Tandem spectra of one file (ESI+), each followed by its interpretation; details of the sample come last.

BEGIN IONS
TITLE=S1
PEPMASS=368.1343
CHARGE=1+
91.924 3
98.060 100 C5H8NO+
144.858 3
154.087 7 C8H12NO2+
191.035 4
219.030 13 C11H7O5+
235.819 3
247.060 13 C13H11O5+
247.114 4
304.080 27 C15H14NO6+ loss of C2H8O2
322.128 31 C16H20NO6+ loss of CH2O2
332.114 15 C17H18NO6+ loss of 2 H2O
350.124 13 C17H20NO7+ loss of H2O
END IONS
Best ion formula, uncertain: C17H22NO8+. Confidence 0.80. Retention 2.3 min.

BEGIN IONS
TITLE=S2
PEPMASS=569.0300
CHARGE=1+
72.075 3
92.050 6 C6H6N+
108.044 15 C6H6NO+
111.986 3
130.017 3
156.011 100
285.021 55
396.982 3
462.835 4
END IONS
The ion is C20H19Cl2N8O4S2+. Confidence 1.00. Retention 2.6 min.

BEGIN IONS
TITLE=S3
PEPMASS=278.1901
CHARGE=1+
58.066 4 C3H8N+ dimethyliminium
84.081 9 C5H10N+
91.054 36 C7H7+ benzyl/tropylium
105.070 29 C8H9+
117.070 27 C9H9+
129.070 3 C10H9+
155.086 8 C12H11+
178.078 2
179.085 3 C14H11+ loss of C6H13N
191.086 14 C15H11+ loss of C5H13N
192.090 2
204.093 2
205.101 7 C16H13+ from *C=C1c2ccccc2CCc2ccccc21
213.923 2
218.109 8 C17H14+•
233.133 41 C18H17+ loss of C2H7N
234.136 5
278.190 100 C20H24N+ precursor
END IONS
Amitriptyline, C20H23N, [M+H]+, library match (level 2). SMILES CN(C)CCC=C1c2ccccc2CCc2ccccc21. Retention 5.9 min.

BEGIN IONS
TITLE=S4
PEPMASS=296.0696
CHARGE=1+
53.039 2 C4H5+
62.893 1
84.960 6
95.049 12 C6H7O+
126.066 3 C5H8N3O+
141.000 13 C6H5O2S+
154.061 21 C6H8N3O2+
155.069 40 C6H9N3O2+•
158.927 2
159.938 1
170.056 9 C6H8N3O3+
204.932 3
214.918 2
230.093 6 C12H12N3O2+ loss of H2O2S
232.929 23
250.939 13
296.069 100 C12H14N3O4S+ precursor
END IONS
C12H14N3O4S+; most likely C12H13N3O4S as [M+H]+. No structure assigned. Confidence 0.96. Retention 5.9 min.
Ranked candidates for C12H13N3O4S [M+H]+: N-(4,6-dimethoxypyrimidin-2-yl)benzenesulfonamide, COc1cc(OC)nc(NS(=O)(=O)c2ccccc2)n1 0.18 | N-(2,6-dimethoxypyrimidin-4-yl)benzenesulfonamide, COc1cc(NS(=O)(=O)c2ccccc2)nc(OC)n1 0.15 | none of these 0.67

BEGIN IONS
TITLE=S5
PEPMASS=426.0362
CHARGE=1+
60.064 2
90.977 3
92.049 2
108.044 17 C6H6NO+
116.028 7 C3H6N3S+
121.843 2
156.012 100 C6H6NO2S+
156.081 8 C11H10N+
183.092 3
224.984 2
247.054 8 C12H11N2O2S+
329.026 36 C10H11N5O4S2+•
330.030 3
386.122 8
426.036 8 C15H16N5O4S3+ precursor
END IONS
C15H16N5O4S3+; most likely C15H15N5O4S3 as [M+H]+. No structure assigned. Likely class: Benzene and substituted derivatives. Confidence 0.99. Retention 4.3 min.
Ranked candidates for C15H15N5O4S3 [M+H]+: Cc1nnc(NS(=O)(=O)c2ccc(NS(=O)(=O)c3ccc(N)cc3)cc2)s1 (in silico) 0.22 | none of these 0.78

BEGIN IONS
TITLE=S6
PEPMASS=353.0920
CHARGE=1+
80.948 7
120.017 5
134.060 11 C8H8NO+
154.061 13 C6H8N3O2+
155.069 25 C6H9N3O2+•
156.077 34 C6H10N3O2+
198.022 25 C8H8NO3S+
287.112 14 C14H15N4O3+ loss of H2O2S
353.092 100 C14H17N4O5S+ precursor
END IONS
[M+H]+ of C14H16N4O5S. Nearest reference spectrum N4-Acetylsulfadimethoxine, COc1cc(OC)nc(NS(=O)(=O)c2ccc(NC(C)=O)cc2)n1; the fit is partial, so an isomer is as likely. Retention 4.2 min.

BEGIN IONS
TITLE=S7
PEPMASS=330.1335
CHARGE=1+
158.964 2
228.102 1
284.091 100 C16H14NO4+ loss of C2H6O
285.094 11
289.960 1
302.102 55 C16H16NO5+ loss of C2H4
302.136 2
303.105 5
END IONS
C18H20NO5+; most likely C18H19NO5 as [M+H]+. No structure assigned. Confidence 0.98. Retention 5.1 min.

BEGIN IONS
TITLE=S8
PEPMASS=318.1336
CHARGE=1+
177.910 6
200.107 5 C13H14NO+
216.102 29 C13H14NO2+
228.102 8 C14H14NO2+ loss of C3H6O3
241.138 5
244.097 71 C14H14NO3+ loss of C3H6O2
246.112 100 C14H16NO3+ loss of C3H4O2
271.061 5
272.129 9 C16H18NO3+ loss of CH2O2
318.133 84 C17H20NO5+ precursor
END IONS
C17H20NO5+; most likely C17H19NO5 as [M+H]+. No structure assigned. Confidence 0.93. Retention 6.1 min.

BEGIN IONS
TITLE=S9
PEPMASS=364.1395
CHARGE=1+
162.092 4 C10H12NO+
190.123 8 C12H16NO+
206.930 2
216.102 4
217.110 16 C13H15NO2+•
218.118 100 C13H16NO2+
219.121 8
224.940 2
246.149 6 C15H20NO2+
290.139 5 C16H20NO4+ loss of C2H2O3
300.123 2
318.134 9 C17H20NO5+ loss of CH2O2
346.129 17 C18H20NO6+ loss of H2O
347.131 2
END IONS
C18H22NO7+; most likely C18H21NO7 as [M+H]+. No structure assigned. Confidence 0.73. Retention 6.0 min.

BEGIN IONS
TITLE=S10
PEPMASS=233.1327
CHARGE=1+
91.054 48 C7H7+
92.058 2
105.070 25 C8H9+
106.073 1
117.070 19 C9H9+
129.070 2 C10H9+
141.070 2
155.086 10 C12H11+ loss of C6H6
178.078 3
179.086 1
191.086 14 C15H11+ loss of C3H6
192.092 2
203.086 2 C16H11+ loss of C2H6
204.093 6 C16H12+•
205.101 12 C16H13+ loss of C2H4
218.109 15 C17H14+•
219.113 2
233.133 100 C18H17+ precursor
END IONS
The ion is C18H17+. Confidence 1.00. Retention 5.7 min.

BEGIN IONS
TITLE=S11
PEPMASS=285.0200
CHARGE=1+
65.039 2 C5H5+
68.050 2 C4H6N+
92.050 24 C6H6N+
108.044 36 C6H6NO+
109.048 1
110.060 2 C6H8NO+
130.017 4 C4H5ClN3+
156.011 100 C6H6NO2S+
157.015 3
285.020 12 C10H10ClN4O2S+ precursor
END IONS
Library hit: Sulfachloropyridazine; C10H9ClN4O2S; [M+H]+; c1cc(N)ccc1S(=O)(=O)Nc1ccc(Cl)nn1. Could also be Sulfaclozine (Nc1ccc(S(=O)(=O)Nc2cncc(Cl)n2)cc1). Retention 2.5 min.

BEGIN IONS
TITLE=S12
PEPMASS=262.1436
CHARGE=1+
55.935 3
64.016 3
68.064 2
78.974 2
84.960 2
90.977 10
112.091 2
188.108 12 C12H14NO+ loss of C3H6O2
199.255 2
203.071 2
216.102 100 C13H14NO2+ loss of C2H6O
217.106 5
262.143 15 C15H20NO3+ precursor
END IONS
C15H20NO3+; most likely C15H19NO3 as [M+H]+. No structure assigned. Confidence 0.93. Retention 3.1 min.

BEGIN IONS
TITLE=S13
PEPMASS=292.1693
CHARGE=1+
58.066 18 C3H8N+
84.081 65 C5H10N+
91.054 20 C7H7+
137.880 3
178.078 12 C14H10+•
191.085 6 C15H11+
203.086 5 C16H11+ loss of C4H11NO
219.082 3 C16H11O+ loss of C4H11N
219.117 23 C17H15+ loss of C3H7NO
227.939 7
229.102 43 C18H13+ loss of C2H9NO
230.105 6
245.950 6
247.113 17 C18H15O+ loss of C2H7N
274.159 7 C20H20N+ loss of H2O
292.170 100 C20H22NO+ precursor
END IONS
C20H22NO+; most likely C20H21NO as [M+H]+. No structure assigned. Likely class: Dibenzocycloheptenes. Confidence 0.91. Retention 3.9 min.
Ranked candidates for C20H21NO [M+H]+: CN(C)CCC=C1c2ccccc2C2OC2c2ccccc21 0.24 | CN(C)CCC=C1c2ccccc2CC(=O)c2ccccc21 (in silico) 0.14 | none of these 0.62

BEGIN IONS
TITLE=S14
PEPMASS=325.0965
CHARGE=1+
92.050 15 C6H6N+
108.044 35 C6H6NO+
142.061 45 C5H8N3O2+
151.112 2
156.012 100 C6H6NO2S+
170.093 28 C7H12N3O2+
188.186 2
231.088 2
281.063 3
297.065 24 C11H13N4O4S+ loss of C2H4
325.097 78 C13H17N4O4S+ precursor
END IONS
C13H17N4O4S+; most likely C13H16N4O4S as [M+H]+. No structure assigned. Likely class: Benzene and substituted derivatives. Confidence 1.00. Retention 5.3 min.
Ranked candidates for C13H16N4O4S [M+H]+: CCOc1nc(NS(=O)(=O)c2ccc(N)cc2)cc(OC)n1 (in silico) 0.09 | CCOc1cc(NS(=O)(=O)c2ccc(N)cc2)nc(OC)n1 (in silico) 0.05 | CCOc1cc(OC)nc(NS(=O)(=O)c2ccc(N)cc2)n1 (in silico) 0.03 | none of these 0.83

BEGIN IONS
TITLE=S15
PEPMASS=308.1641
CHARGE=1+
58.066 100 C3H8N+
59.050 3
131.987 4
191.086 15 C15H11+
299.245 3
302.076 3
308.164 40 C20H22NO2+ precursor
END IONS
The ion is C20H22NO2+. Confidence 0.96. Retention 4.4 min.

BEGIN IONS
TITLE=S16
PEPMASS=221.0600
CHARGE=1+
90.977 1
107.060 1
108.068 4
159.079 1
169.064 1
170.071 1
185.082 15 C10H9N4+ loss of HCl
186.090 45 C10H10N4+•
187.094 2
221.059 100 C10H10ClN4+ precursor
END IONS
C10H10ClN4+; most likely C10H9ClN4 as [M+H]+. No structure assigned. Confidence 0.98. Retention 2.5 min.
Ranked candidates for C10H9ClN4 [M+H]+: 4-N-(6-chloropyridazin-3-yl)benzene-1,4-diamine, Nc1ccc(Nc2ccc(Cl)nn2)cc1 0.29 | 4-N-(5-chloropyrimidin-2-yl)benzene-1,4-diamine, Nc1ccc(Nc2ncc(Cl)cn2)cc1 0.04 | Nc1ccc(Nc2nccc(Cl)n2)cc1 (in silico) 0.03 | none of these 0.64

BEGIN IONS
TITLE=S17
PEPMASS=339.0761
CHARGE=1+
65.039 2 C5H5+
93.034 4 C6H5O+
108.044 2 C6H6NO+
120.044 6 C7H6NO+
126.066 3 C5H8N3O+
136.039 7 C7H6NO2+
138.055 2 C7H8NO2+
148.051 7 C7H6N3O+
150.055 2
154.061 17 C6H8N3O2+
155.069 29 C6H9N3O2+•
156.077 34 C6H10N3O2+
184.006 16 C7H6NO3S+
198.022 3 C8H8NO3S+
201.053 3
218.023 3 C6H8N3O4S+
273.098 11 C13H13N4O3+ loss of H2O2S
339.076 100 C13H15N4O5S+ precursor
END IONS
C13H15N4O5S+; most likely C13H14N4O5S as [M+H]+. No structure assigned. Confidence 1.00. Retention 3.8 min.
Ranked candidates for C13H14N4O5S [M+H]+: COc1cc(NS(=O)(=O)c2ccc(NC=O)cc2)nc(OC)n1 0.49 | COc1cc(OC)nc(NS(=O)(=O)c2ccc(NC=O)cc2)n1 (in silico) 0.06 | none of these 0.45

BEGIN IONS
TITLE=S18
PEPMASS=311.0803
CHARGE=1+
68.050 3
92.049 16 C6H6N+
108.044 38 C6H6NO+
110.060 3 C6H8NO+
127.050 2 C5H7N2O2+
154.061 4 C6H8N3O2+
155.069 5
156.011 68 C6H6NO2S+
156.077 81 C6H10N3O2+
157.015 3
157.081 3
173.058 3
218.023 12 C6H8N3O4S+ loss of C6H7N
230.080 2
236.034 2
245.103 20 C12H13N4O2+ loss of H2O2S
246.107 2
311.080 100 C12H15N4O4S+ precursor
END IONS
Sulfadimethoxine, C12H14N4O4S, [M+H]+, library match (level 2). SMILES COc1cc(NS(=O)(=O)c2ccc(N)cc2)nc(OC)n1 The isomer Sulfadoxine (COc1ncnc(NS(=O)(=O)c2ccc(N)cc2)c1OC) fits about as well. Retention 4.0 min.

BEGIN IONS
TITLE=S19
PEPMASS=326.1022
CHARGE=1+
55.029 3
59.050 19 C3H7O+
89.938 4
205.073 4
205.100 4 C16H13+
254.081 20 C15H12NO3+ loss of C3H4O2
298.071 76 C16H12NO5+ loss of C2H4
326.102 100 C18H16NO5+ precursor
END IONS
C18H16NO5+; most likely C18H15NO5 as [M+H]+. No structure assigned. Confidence 0.76. Retention 3.4 min.

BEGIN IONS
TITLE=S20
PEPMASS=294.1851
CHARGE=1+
58.066 3 C3H8N+
84.081 13 C5H10N+
90.977 18
91.054 7 C7H7+
105.070 13 C8H9+
107.049 20 C7H7O+
117.070 10 C9H9+
119.049 3 C8H7O+
121.065 13 C8H9O+
133.065 9 C9H9O+
136.008 6
155.086 11 C12H11+
158.964 9
207.080 8 C15H11O+ loss of C5H13N
234.104 8 C17H14O+•
249.127 61 C18H17O+ loss of C2H7N
250.130 3
294.185 100 C20H24NO+ precursor
END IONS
C20H24NO+; most likely C20H23NO as [M+H]+. No structure assigned. Confidence 0.92. Retention 4.1 min.
Ranked candidates for C20H23NO [M+H]+: CN(C)CCC=C1c2ccccc2CCc2cc(O)ccc21 0.22 | CN(C)CCC=C1c2ccccc2CCc2ccc(O)cc21 0.10 | CN(C)CCC=C1c2ccccc2CCc2c(O)cccc21 (in silico) 0.03 | none of these 0.65

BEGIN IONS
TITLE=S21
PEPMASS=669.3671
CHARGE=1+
84.081 2
91.054 10 C7H7+
105.070 8 C8H9+
117.070 8 C9H9+
155.086 3
191.086 4
205.102 1
218.109 1
233.133 17 C18H17+
234.136 2
278.190 100 C20H24N+
279.193 12
END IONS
The ion is C42H50N2NaO4+. Confidence 0.91. Retention 5.7 min.
Ranked candidates for C21H25NO2 [2M+Na]+: CN(C)CCCC1(OC=O)c2ccccc2CCc2ccccc21 (in silico) 0.15 | none of these 0.85

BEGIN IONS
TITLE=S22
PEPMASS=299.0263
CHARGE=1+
65.039 8 C5H5+
93.034 14 C6H5O+
108.045 5 C6H6NO+
116.028 22 C3H6N3S+
120.045 21 C7H6NO+
136.040 27 C7H6NO2+
138.055 11 C7H8NO2+
148.051 25 C7H6N3O+
184.006 100 C7H6NO3S+
185.010 4
299.026 45 C10H11N4O3S2+ precursor
END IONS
C10H11N4O3S2+; most likely C10H10N4O3S2 as [M+H]+. No structure assigned. Likely class: Benzene and substituted derivatives. Confidence 1.00. Retention 2.0 min.
Ranked candidates for C10H10N4O3S2 [M+H]+: Cc1nnc(NS(=O)(=O)c2ccc(NC=O)cc2)s1 (in silico) 0.22 | none of these 0.78

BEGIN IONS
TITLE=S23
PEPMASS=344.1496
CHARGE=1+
89.060 6
133.086 6
158.910 3
198.092 16 C13H12NO+
232.929 7
240.101 27 C15H14NO2+
266.081 63 C16H12NO3+ loss of C3H10O2
297.207 3
298.107 96 C17H16NO4+ loss of C2H6O
299.110 15
312.122 63 C18H18NO4+ loss of CH4O
313.126 14
344.150 100 C19H22NO5+ precursor
END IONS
C19H22NO5+; most likely C19H21NO5 as [M+H]+. No structure assigned. Confidence 0.92. Retention 2.3 min.

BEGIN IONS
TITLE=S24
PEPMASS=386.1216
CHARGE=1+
62.930 5
76.042 6
97.038 5
141.016 21 C4H6NaO4+
203.240 5
232.927 11
240.100 100 C13H15NNaO2+
272.314 5
288.964 6
300.122 8
368.111 11 C18H19NNaO6+ loss of H2O
END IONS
The ion is C18H21NNaO7+. Another ion of the same compound would help confirm this. Confidence 0.97. Retention 6.0 min.

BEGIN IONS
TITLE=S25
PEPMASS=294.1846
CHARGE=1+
90.977 10
91.054 59 C7H7+
92.058 1
105.070 43 C8H9+
117.070 44 C9H9+
118.073 3
129.070 3
136.008 1
155.086 13 C12H11+
158.964 3
178.078 3
179.086 5 C14H11+
191.086 19 C15H11+
205.101 8 C16H13+ loss of C4H11NO
218.109 8
233.133 100 C18H17+ loss of C2H7NO
234.136 11
294.185 26 C20H24NO+ precursor
END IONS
The ion is C20H24NO+. Confidence 1.00. Retention 6.1 min.

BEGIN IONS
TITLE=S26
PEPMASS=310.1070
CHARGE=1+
59.049 7 C3H7O+
128.887 2
196.103 2
238.086 27 C15H12NO2+ loss of C3H4O2
240.921 2
282.076 28 C16H12NO4+ loss of C2H4
283.079 3
286.922 15
310.107 100 C18H16NO4+ precursor
END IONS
The ion is C18H16NO4+. Confidence 0.98. Retention 2.6 min.
Ranked candidates for C18H15NO4 [M+H]+: ethyl 4-(1,3-dioxo-4H-isoquinolin-2-yl)benzoate, CCOC(=O)c1ccc(N2C(=O)Cc3ccccc3C2=O)cc1 0.08 | ethyl 2-(4-hydroxyphenyl)-4-oxoquinoline-1-carboxylate, CCOC(=O)n1c(-c2ccc(O)cc2)cc(=O)c2ccccc21 0.03 | ethyl N-(2-oxo-3-phenylchromen-7-yl)carbamate, CCOC(=O)Nc1ccc2cc(-c3ccccc3)c(=O)oc2c1 0.03 | none of these 0.86

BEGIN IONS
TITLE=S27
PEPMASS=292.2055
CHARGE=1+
90.977 3
91.054 29 C7H7+
98.096 5 C6H12N+
105.070 24 C8H9+
117.070 24 C9H9+
129.070 3 C10H9+
155.086 4 C12H11+
191.085 6 C15H11+
202.002 3
205.101 5 C16H13+ loss of C5H13N
206.176 3
218.108 4 C17H14+•
227.938 11
233.132 31 C18H17+ loss of C3H9N
292.205 100 C21H26N+ precursor
END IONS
C21H26N+; most likely C21H25N as [M+H]+. No structure assigned. Likely class: Dibenzocycloheptenes. Confidence 0.97. Retention 6.2 min.
Ranked candidates: CCN(C)CCC=C1c2ccccc2CCc2ccccc21 as [M+H]+ 0.44 | CC(C)NCCC=C1c2ccccc2CCc2ccccc21 as [M+H]+ 0.17 | C[N+](C)(C)CCC=C1c2ccccc2CCc2ccccc21 as [M]+ 0.06 | none of these 0.33

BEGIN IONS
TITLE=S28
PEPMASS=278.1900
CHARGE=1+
58.066 4 C3H8N+
80.948 4
84.081 10 C5H10N+
91.054 38 C7H7+
105.070 28 C8H9+
117.070 25 C9H9+
155.086 8 C12H11+
178.078 3
179.085 3 C14H11+ loss of C6H13N
191.085 16 C15H11+ loss of C5H13N
205.101 6 C16H13+ loss of C4H11N
213.923 17
218.110 7 C17H14+•
219.057 2
231.933 3
233.133 43 C18H17+ loss of C2H7N
234.136 5
278.190 100 C20H24N+ precursor
END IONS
The ion is C20H24N+. Confidence 1.00. Retention 6.2 min.

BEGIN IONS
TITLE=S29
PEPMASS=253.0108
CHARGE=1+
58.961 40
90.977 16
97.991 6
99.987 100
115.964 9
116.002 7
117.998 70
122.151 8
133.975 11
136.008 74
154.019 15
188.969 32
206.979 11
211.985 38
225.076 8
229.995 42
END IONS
No annotation. Retention 4.4 min.

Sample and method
MS platform: Q-Exactive plus
Sample: run type: pooled QC
Study: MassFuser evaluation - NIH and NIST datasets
